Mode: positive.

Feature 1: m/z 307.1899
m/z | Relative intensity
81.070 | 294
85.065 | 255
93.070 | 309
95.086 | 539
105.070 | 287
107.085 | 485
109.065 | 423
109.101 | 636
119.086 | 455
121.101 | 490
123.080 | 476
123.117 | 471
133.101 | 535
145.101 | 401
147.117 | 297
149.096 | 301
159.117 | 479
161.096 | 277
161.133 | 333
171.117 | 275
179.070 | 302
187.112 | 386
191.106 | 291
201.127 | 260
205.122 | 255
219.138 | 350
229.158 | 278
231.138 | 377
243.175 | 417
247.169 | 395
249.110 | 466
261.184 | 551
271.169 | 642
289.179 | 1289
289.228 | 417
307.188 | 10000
No confident match or formula. Observed at 559 s.

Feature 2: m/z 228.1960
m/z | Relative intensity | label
79.054 | 508 | C6H7+
81.070 | 4175 | C6H9+
83.086 | 3630 | C6H11+
85.065 | 582 | C5H9O+
91.054 | 521 | C7H7+
93.070 | 1235 | C7H9+
95.086 | 10000 | C7H11+
97.065 | 872 | C6H9O+
97.101 | 2776 | C7H13+
99.080 | 370 | 
105.070 | 692 | C8H9+
107.086 | 752 | C8H11+
109.101 | 6328 | C8H13+
111.080 | 1004 | C7H11O+
111.117 | 454 | C8H15+
115.075 | 259 | 
119.086 | 1825 | C9H11+
121.101 | 550 | C9H13+
123.080 | 518 | 
123.117 | 783 | C9H15+
125.096 | 325 | 
129.091 | 318 | 
133.101 | 2186 | C10H13+ loss of C3H13NO2
135.117 | 641 | C10H15+ loss of C3H11NO2
137.096 | 814 | 
141.091 | 204 | 
147.117 | 1265 | C11H15+ loss of C2H11NO2
149.132 | 724 | C11H17+ loss of C2H9NO2
151.112 | 380 | 
151.148 | 1117 | C11H19+ loss of C2H7NO2
175.148 | 6812 | C13H19+ loss of 2 H2O + NH3
193.159 | 2729 | C13H21O+ loss of H2O + NH3
210.185 | 255 | 
211.169 | 880 | C13H23O2+ loss of NH3
228.196 | 1185 | precursor
Composition C13H26NO2+; not identified further. Observed at 562 s.

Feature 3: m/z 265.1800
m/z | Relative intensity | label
81.070 | 597 | C6H9+
93.070 | 751 | C7H9+
95.086 | 961 | C7H11+
105.070 | 746 | C8H9+
107.086 | 1064 | C8H11+
109.101 | 552 | C8H13+
119.085 | 1036 | C9H11+
121.101 | 710 | C9H13+
131.086 | 812 | C10H11+
133.101 | 986 | C10H13+
135.080 | 663 | C9H11O+
135.117 | 583 | C10H15+
145.101 | 2064 | C11H13+
147.117 | 544 | C11H15+
149.096 | 913 | C10H13O+
159.117 | 2308 | C12H15+
161.096 | 710 | C11H13O+
161.133 | 601 | C12H17+
163.112 | 1292 | C11H15O+
173.096 | 881 | 
173.133 | 904 | C13H17+ loss of C3H8O3
177.091 | 905 | C11H13O2+ loss of C5H12O
178.099 | 1115 | C11H14O2+•
179.107 | 961 | C11H15O2+ loss of C5H10O
187.112 | 1426 | C13H15O+ loss of C3H10O2
187.148 | 742 | C14H19+ loss of C2H6O3
189.127 | 1638 | C13H17O+ loss of C3H8O2
191.107 | 1370 | C12H15O2+ loss of C4H10O
201.164 | 2389 | C15H21+ loss of CH2O2 + H2O
205.123 | 616 | C13H17O2+ loss of C3H8O
211.148 | 1615 | C16H19+ loss of 3 H2O
219.175 | 5430 | C15H23O+ loss of CH2O2
229.159 | 4990 | C16H21O+ loss of 2 H2O
233.118 | 609 | 
247.169 | 10000 | C16H23O2+ loss of H2O
265.180 | 1879 | precursor
Likely formula C16H24O3 ([M+H]+, ion C16H25O3+). Observed at 564 s.

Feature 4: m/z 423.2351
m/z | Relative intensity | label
81.070 | 333 | C6H9+
93.070 | 197 | C7H9+
95.049 | 183 | C6H7O+
95.086 | 403 | C7H11+
97.065 | 302 | C6H9O+
99.044 | 250 | C5H7O2+
99.080 | 175 | C6H11O+
105.070 | 287 | C8H9+
107.086 | 262 | C8H11+
109.101 | 709 | C8H13+
111.080 | 173 | C7H11O+
119.086 | 371 | C9H11+
121.101 | 262 | C9H13+
123.042 | 629 | C5H8NaO2+
123.080 | 357 | 
131.086 | 187 | C10H11+
133.101 | 231 | C10H13+
137.059 | 265 | 
137.096 | 294 | C9H13O+
145.101 | 216 | C11H13+
151.076 | 199 | C9H11O2+
157.101 | 235 | C12H13+
175.075 | 168 | C11H11O2+
179.068 | 218 | C8H12NaO3+
181.085 | 168 | 
193.084 | 349 | C9H14NaO3+
195.100 | 1191 | C9H16NaO3+
229.143 | 294 | C12H21O4+
235.131 | 206 | C12H20NaO3+
237.110 | 182 | C11H18NaO4+
251.125 | 1348 | C12H20NaO4+
293.136 | 262 | C14H22NaO5+
377.263 | 177 | 
378.267 | 732 | 
387.218 | 241 | 
423.238 | 10000 | precursor
Likely formula C21H36O7 ([M+Na]+, ion C21H36NaO7+). Observed at 565 s.

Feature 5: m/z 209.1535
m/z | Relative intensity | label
79.054 | 644 | C6H7+
81.070 | 1902 | C6H9+
83.086 | 1219 | C6H11+
84.960 | 764 | 
91.054 | 559 | C7H7+
93.070 | 1335 | C7H9+
95.086 | 1943 | C7H11+
97.065 | 835 | C6H9O+
105.070 | 1050 | C8H9+
107.086 | 2969 | C8H11+
109.065 | 839 | C7H9O+
109.101 | 2314 | C8H13+
111.081 | 462 | C7H11O+ loss of C6H10O
117.070 | 503 | 
121.101 | 1786 | C9H13+ loss of C4H8O2
123.081 | 497 | 
123.117 | 620 | C9H15+ loss of C4H6O2
125.060 | 594 | C7H9O2+ loss of C6H12
125.096 | 1026 | C8H13O+ loss of C5H8O
131.085 | 1356 | C10H11+ loss of C3H10O2
133.101 | 2017 | C10H13+ loss of C3H8O2
135.080 | 667 | C9H11O+ loss of C4H10O
135.117 | 1242 | C10H15+ loss of C3H6O2
145.101 | 757 | C11H13+ loss of C2H8O2
147.117 | 420 | C11H15+ loss of C2H6O2
149.096 | 1065 | C10H13O+ loss of C3H8O
149.133 | 593 | C11H17+ loss of C2H4O2
151.112 | 4817 | C10H15O+ loss of C3H6O
153.091 | 426 | C9H13O2+ loss of C4H8
153.127 | 956 | C10H17O+ loss of C3H4O
163.148 | 4001 | C12H19+ loss of CH2O2
165.127 | 377 | 
167.107 | 433 | C10H15O2+ loss of C3H6
173.133 | 3252 | C13H17+ loss of 2 H2O
191.143 | 10000 | C13H19O+ loss of H2O
209.154 | 7969 | precursor
Composition C13H21O2+; not identified further. Observed at 566 s.

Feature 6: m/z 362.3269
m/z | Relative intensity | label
75.044 | 284 | C3H7O2+
79.054 | 177 | C6H7+
81.070 | 255 | C6H9+
85.029 | 158 | C4H5O2+
85.065 | 363 | C5H9O+
88.076 | 282 | C4H10NO+
91.054 | 159 | C7H7+
93.070 | 344 | C7H9+
95.049 | 255 | C6H7O+
95.086 | 488 | C7H11+
97.065 | 1371 | C6H9O+
99.044 | 1473 | C5H7O2+
101.060 | 888 | C5H9O2+
102.091 | 699 | C5H12NO+
107.086 | 281 | C8H11+
109.065 | 278 | C7H9O+
109.101 | 261 | C8H13+
111.080 | 732 | C7H11O+
113.060 | 936 | C6H9O2+
115.076 | 327 | C6H11O2+
120.102 | 1650 | C5H14NO2+
121.101 | 326 | C9H13+
123.081 | 636 | 
123.116 | 158 | C9H15+
131.070 | 184 | C6H11O3+
132.102 | 156 | C6H14NO2+
137.096 | 190 | C9H13O+
141.091 | 207 | C8H13O2+
157.086 | 262 | C8H13O3+
318.301 | 204 | C18H40NO3+ loss of C2H4O
321.146 | 207 | 
327.160 | 162 | 
327.195 | 179 | 
345.170 | 297 | 
345.207 | 157 | 
362.327 | 10000 | precursor
Likely formula C20H44NO4 ([M]+, ion C20H44NO4+). Observed at 570 s.

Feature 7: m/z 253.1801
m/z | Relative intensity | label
81.070 | 445 | C6H9+
85.065 | 544 | C5H9O+
93.070 | 481 | C7H9+
95.049 | 1742 | C6H7O+
95.086 | 965 | C7H11+
97.029 | 623 | C5H5O2+
97.065 | 433 | C6H9O+
107.086 | 982 | C8H11+
109.101 | 963 | C8H13+
111.081 | 602 | C7H11O+
113.060 | 685 | C6H9O2+
119.086 | 745 | C9H11+
121.101 | 769 | C9H13+
123.042 | 1229 | 
123.080 | 696 | 
123.117 | 605 | C9H15+
125.096 | 465 | C8H13O+
133.101 | 676 | C10H13+
135.081 | 531 | C9H11O+
135.117 | 519 | C10H15+
137.058 | 639 | 
137.096 | 624 | C9H13O+
147.117 | 616 | C11H15+
149.133 | 571 | C11H17+
151.112 | 438 | C10H15O+
161.097 | 459 | 
175.149 | 999 | C13H19+ loss of C2H6O3
179.068 | 567 | 
179.107 | 885 | C11H15O2+ loss of C4H10O
193.122 | 515 | C12H17O2+ loss of C3H8O
195.100 | 709 | 
197.117 | 10000 | C11H17O3+ loss of C4H8
207.174 | 458 | C14H23O+ loss of CH2O2
217.158 | 609 | C15H21O+ loss of 2 H2O
235.170 | 1129 | C15H23O2+ loss of H2O
253.181 | 4951 | precursor
Likely formula C15H24O3 ([M+H]+, ion C15H25O3+). Observed at 570 s.

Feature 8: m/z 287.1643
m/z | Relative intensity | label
81.070 | 343 | C6H9+
83.049 | 332 | C5H7O+
93.070 | 319 | C7H9+
95.086 | 412 | C7H11+
97.065 | 477 | C6H9O+
105.070 | 349 | C8H9+
107.086 | 413 | C8H11+
109.065 | 766 | C7H9O+
109.101 | 327 | C8H13+
119.086 | 362 | C9H11+
121.065 | 677 | C8H9O+
121.101 | 786 | C9H13+
123.081 | 424 | 
131.086 | 362 | C10H11+
133.101 | 510 | C10H13+
137.096 | 671 | C9H13O+
143.086 | 333 | C11H11+
145.101 | 531 | C11H13+
149.096 | 2050 | C10H13O+
157.101 | 761 | C12H13+
159.117 | 930 | C12H15+
172.088 | 540 | 
173.133 | 349 | C13H17+
179.107 | 471 | C11H15O2+
183.117 | 590 | C14H15+
185.132 | 476 | C14H17+
187.112 | 2441 | C13H15O+
199.148 | 432 | C15H19+ loss of C3H4O3
201.127 | 565 | C14H17O+ loss of C4H6O2
211.112 | 671 | C15H15O+ loss of C3H8O2
227.143 | 609 | C16H19O+ loss of C2H4O2
229.123 | 5610 | C15H17O2+ loss of C3H6O
241.159 | 630 | C17H21O+ loss of CH2O2
245.155 | 434 | C16H21O2+ loss of C2H2O
269.154 | 1010 | C18H21O2+ loss of H2O
287.163 | 10000 | precursor
Composition C18H23O3+; not identified further. Observed at 570 s.

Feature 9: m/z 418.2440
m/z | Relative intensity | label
83.049 | 344 | 
101.060 | 1793 | C5H9O2+
111.044 | 4006 | C6H7O2+
129.055 | 5249 | C6H9O3+
147.065 | 3245 | C6H11O4+
183.102 | 2517 | C10H15O3+
201.112 | 10000 | C10H17O4+
255.159 | 591 | C14H23O4+
311.149 | 323 | 
329.160 | 1111 | C16H25O7+ loss of C4H11NO
401.217 | 2825 | C20H33O8+ loss of NH3
Composition C20H36NO8+; not identified further. Observed at 572 s.

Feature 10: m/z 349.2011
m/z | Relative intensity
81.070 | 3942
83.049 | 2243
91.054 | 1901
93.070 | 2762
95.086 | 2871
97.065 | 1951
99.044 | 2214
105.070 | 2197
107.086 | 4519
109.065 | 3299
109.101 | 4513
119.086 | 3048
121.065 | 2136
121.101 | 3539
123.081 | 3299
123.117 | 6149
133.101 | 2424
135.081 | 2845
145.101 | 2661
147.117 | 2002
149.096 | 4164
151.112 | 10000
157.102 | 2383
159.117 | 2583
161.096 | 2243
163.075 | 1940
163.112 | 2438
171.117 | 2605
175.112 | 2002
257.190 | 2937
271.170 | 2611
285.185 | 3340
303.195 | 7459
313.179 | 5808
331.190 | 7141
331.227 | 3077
Unassigned. Observed at 575 s.

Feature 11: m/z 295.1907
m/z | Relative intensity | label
81.070 | 575 | C6H9+
83.086 | 1020 | C6H11+
85.029 | 7822 | C4H5O2+
90.977 | 1672 | 
95.086 | 644 | C7H11+
97.065 | 407 | C6H9O+
101.023 | 3225 | C4H5O3+
107.086 | 640 | C8H11+
109.101 | 646 | C8H13+
119.086 | 837 | C9H11+
121.101 | 1312 | C9H13+
123.042 | 1332 | 
123.081 | 1047 | 
133.101 | 1215 | C10H13+
135.117 | 483 | C10H15+
137.059 | 818 | C8H9O2+
137.096 | 689 | C9H13O+
139.112 | 2421 | C9H15O+
147.117 | 572 | C11H15+
158.964 | 751 | 
161.096 | 1373 | C11H13O+
165.055 | 998 | C9H9O3+
175.112 | 3328 | C12H15O+
177.128 | 500 | C12H17O+
179.068 | 1224 | 
179.107 | 1227 | C11H15O2+
193.122 | 2937 | C12H17O2+
195.099 | 1213 | 
195.174 | 620 | C13H23O+
203.107 | 1230 | 
221.117 | 10000 | C13H17O3+ loss of C4H10O
237.110 | 3357 | 
239.128 | 2194 | C13H19O4+ loss of C4H8
249.186 | 681 | C16H25O2+ loss of CH2O2
277.180 | 696 | C17H25O3+ loss of H2O
295.191 | 2317 | precursor
Composition C17H27O4+; not identified further. Observed at 578 s.

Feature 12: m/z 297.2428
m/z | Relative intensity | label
81.070 | 3613 | C6H9+
83.086 | 3472 | C6H11+
93.070 | 2991 | C7H9+
95.086 | 6030 | C7H11+
97.065 | 1740 | C6H9O+
97.101 | 1227 | C7H13+
99.081 | 3586 | C6H11O+
107.086 | 5166 | C8H11+
109.065 | 1246 | C7H9O+
109.101 | 5356 | C8H13+
111.080 | 1812 | C7H11O+
113.096 | 3359 | C7H13O+
119.086 | 1591 | C9H11+
121.101 | 5537 | C9H13+
123.081 | 2147 | 
123.117 | 2021 | C9H15+
125.096 | 2512 | C8H13O+
133.101 | 1776 | C10H13+
135.081 | 1118 | C9H11O+
135.117 | 10000 | C10H15+
137.133 | 1129 | C10H17+
139.112 | 1765 | C9H15O+
141.091 | 1151 | C8H13O2+
147.118 | 1049 | C11H15+
149.133 | 1969 | C11H17+
153.128 | 1321 | C10H17O+
157.123 | 4812 | C9H17O2+
163.112 | 1223 | C11H15O+
177.164 | 1022 | C13H21+
191.180 | 3054 | C14H23+
209.079 | 1223 | 
209.190 | 2598 | C14H25O+ loss of C4H8O2
223.094 | 1041 | 
261.222 | 1360 | C18H29O+ loss of 2 H2O
279.232 | 3562 | C18H31O2+ loss of H2O
297.243 | 1165 | precursor
Composition C18H33O3+; not identified further. Observed at 581 s.

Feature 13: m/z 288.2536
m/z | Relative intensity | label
88.076 | 5112 | C4H10NO+
95.086 | 204 | 
106.086 | 10000 | C4H12NO2+
227.201 | 2313 | C14H27O2+ loss of C2H7NO
270.243 | 385 | 
288.253 | 1696 | precursor
[M+H]+ of C16H33NO3: Lauryl diethanolamide, CCCCCCCCCCCC(=O)N(CCO)CCO, or an isomer much like it. Observed at 583 s.
Chance of each structure for C16H33NO3 [M+H]+: Lauryl diethanolamide, CCCCCCCCCCCC(=O)N(CCO)CCO: 0.16; not listed: 0.84

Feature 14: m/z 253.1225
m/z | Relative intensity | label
91.054 | 202 | 
105.033 | 516 | C7H5O+
119.086 | 288 | 
123.042 | 249 | 
175.075 | 8677 | C11H11O2+ loss of C6H6
178.078 | 241 | 
207.081 | 1022 | C15H11O+ loss of C2H6O
220.088 | 426 | 
235.112 | 10000 | C17H15O+ loss of H2O
253.122 | 7432 | precursor
Likely formula C17H16O2 ([M+H]+, ion C17H17O2+). Observed at 588 s.

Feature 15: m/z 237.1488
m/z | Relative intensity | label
81.070 | 1464 | C6H9+
83.086 | 3745 | C6H11+
93.070 | 1561 | C7H9+
95.049 | 1707 | C6H7O+
95.086 | 2747 | C7H11+
97.065 | 873 | C6H9O+
105.070 | 1250 | C8H9+
107.086 | 3176 | C8H11+
109.065 | 1237 | C7H9O+
109.101 | 2634 | C8H13+
111.081 | 898 | 
119.086 | 1920 | C9H11+
121.101 | 3374 | C9H13+
123.042 | 898 | 
123.080 | 2354 | 
125.060 | 2610 | C7H9O2+
125.096 | 1200 | C8H13O+
133.101 | 913 | C10H13+
135.081 | 1008 | C9H11O+
135.117 | 3164 | C10H15+
137.096 | 3503 | C9H13O+
145.101 | 1260 | C11H13+ loss of C3H8O3
159.117 | 2637 | C12H15+ loss of C2H6O3
161.133 | 1072 | C12H17+ loss of C2H4O3
163.112 | 2522 | C11H15O+ loss of C3H6O2
173.132 | 855 | C13H17+ loss of CH2O2 + H2O
177.091 | 854 | 
177.128 | 2183 | C12H17O+ loss of C2H4O2
179.068 | 2290 | 
179.107 | 4500 | C11H15O2+ loss of C3H6O
181.122 | 10000 | C11H17O2+ loss of C3H4O
191.107 | 936 | 
191.143 | 818 | 
219.138 | 3333 | C14H19O2+ loss of H2O
219.174 | 999 | 
237.147 | 8643 | precursor
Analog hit: Walleminone | C=C1CC(O)C(O)C(C)C(=O)CC2C1CC2(C)C | [M+H]+ | delta -16.0313 | -CH4. Likely C14H20O3, observed as [M+H]+. The link is tentative. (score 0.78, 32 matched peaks). Observed at 595 s.

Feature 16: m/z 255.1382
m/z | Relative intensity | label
81.070 | 368 | C6H9+
83.086 | 512 | C6H11+
91.054 | 535 | C7H7+
93.070 | 455 | C7H9+
95.086 | 1254 | C7H11+
97.065 | 863 | C6H9O+
105.033 | 2469 | C7H5O+
107.086 | 984 | C8H11+
109.101 | 1323 | C8H13+
115.054 | 612 | C9H7+
121.101 | 965 | C9H13+
123.080 | 488 | 
123.117 | 400 | C9H15+
131.086 | 463 | C10H11+
133.101 | 322 | C10H13+
135.117 | 1176 | C10H15+
137.096 | 674 | C9H13O+
149.096 | 371 | C10H13O+
149.133 | 762 | 
151.148 | 674 | 
159.081 | 609 | C11H11O+ loss of C6H8O
159.117 | 353 | C12H15+ loss of C5H4O2
167.087 | 336 | C13H11+ loss of C4H8O2
179.107 | 405 | C11H15O2+ loss of C6H4
181.084 | 374 | 
191.107 | 338 | C12H15O2+ loss of C5H4
191.180 | 340 | 
194.109 | 543 | C15H14+•
199.076 | 406 | C13H11O2+ loss of C4H8
205.195 | 822 | 
209.133 | 1394 | C16H17+ loss of CH2O2
222.104 | 952 | C16H14O+•
227.143 | 643 | C16H19O+ loss of CO
237.129 | 902 | 
237.185 | 844 | 
255.138 | 10000 | precursor
Composition C17H19O2+; not identified further. Observed at 597 s.

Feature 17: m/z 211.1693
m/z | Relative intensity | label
81.070 | 2402 | C6H9+
83.086 | 994 | C6H11+
85.101 | 523 | C6H13+
93.070 | 254 | 
95.086 | 6392 | C7H11+
97.065 | 256 | 
97.101 | 209 | 
105.070 | 254 | 
107.085 | 457 | C8H11+
109.065 | 399 | 
109.101 | 10000 | C8H13+
111.080 | 394 | 
119.086 | 816 | 
121.101 | 498 | C9H13+ loss of C4H10O2
123.080 | 840 | 
123.117 | 1521 | C9H15+ loss of C4H8O2
133.101 | 423 | C10H13+ loss of C3H10O2
135.117 | 445 | C10H15+ loss of C3H8O2
137.096 | 599 | C9H13O+ loss of C4H10O
137.133 | 347 | 
141.091 | 273 | 
147.117 | 254 | 
151.112 | 831 | C10H15O+ loss of C3H8O
153.053 | 206 | 
155.107 | 349 | 
165.164 | 2493 | C12H21+ loss of CH2O2
175.148 | 1432 | C13H19+ loss of 2 H2O
193.159 | 645 | C13H21O+ loss of H2O
211.169 | 7480 | precursor
Likely formula C13H22O2 ([M+H]+, ion C13H23O2+). Observed at 598 s.

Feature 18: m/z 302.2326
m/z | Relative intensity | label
81.070 | 2693 | C6H9+
85.065 | 4404 | C5H9O+
95.049 | 2191 | C6H7O+
95.086 | 3103 | C7H11+
97.065 | 699 | C6H9O+
99.044 | 600 | C5H7O2+
101.060 | 463 | C5H9O2+
107.085 | 279 | 
109.065 | 375 | 
109.101 | 351 | 
111.080 | 596 | C7H11O+
113.060 | 10000 | C6H9O2+
121.101 | 408 | C9H13+
123.080 | 690 | 
125.096 | 301 | 
131.070 | 6890 | C6H11O3+
137.133 | 1385 | C10H17+
139.076 | 309 | 
141.091 | 359 | 
151.076 | 395 | 
155.143 | 644 | C10H19O+
167.107 | 2135 | 
169.086 | 1327 | 
173.154 | 358 | 
179.143 | 608 | 
197.154 | 597 | C12H21O2+
207.138 | 521 | C13H19O2+ loss of C3H13NO2
209.118 | 275 | 
211.133 | 1349 | 
225.148 | 1455 | C13H21O3+ loss of C3H11NO
253.144 | 2162 | 
267.161 | 1603 | 
267.197 | 769 | 
284.295 | 360 | 
285.173 | 384 | 
285.208 | 1459 | 
Likely formula C16H28O4 ([M+NH4]+, ion C16H32NO4+). Observed at 598 s.

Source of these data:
Source given for the study: environmental samples
Instrument: Q Exactive
Study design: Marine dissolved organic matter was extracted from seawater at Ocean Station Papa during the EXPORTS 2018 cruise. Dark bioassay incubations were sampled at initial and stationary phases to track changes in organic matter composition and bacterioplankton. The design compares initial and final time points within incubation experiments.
Setting: dark incubation experiment
Material: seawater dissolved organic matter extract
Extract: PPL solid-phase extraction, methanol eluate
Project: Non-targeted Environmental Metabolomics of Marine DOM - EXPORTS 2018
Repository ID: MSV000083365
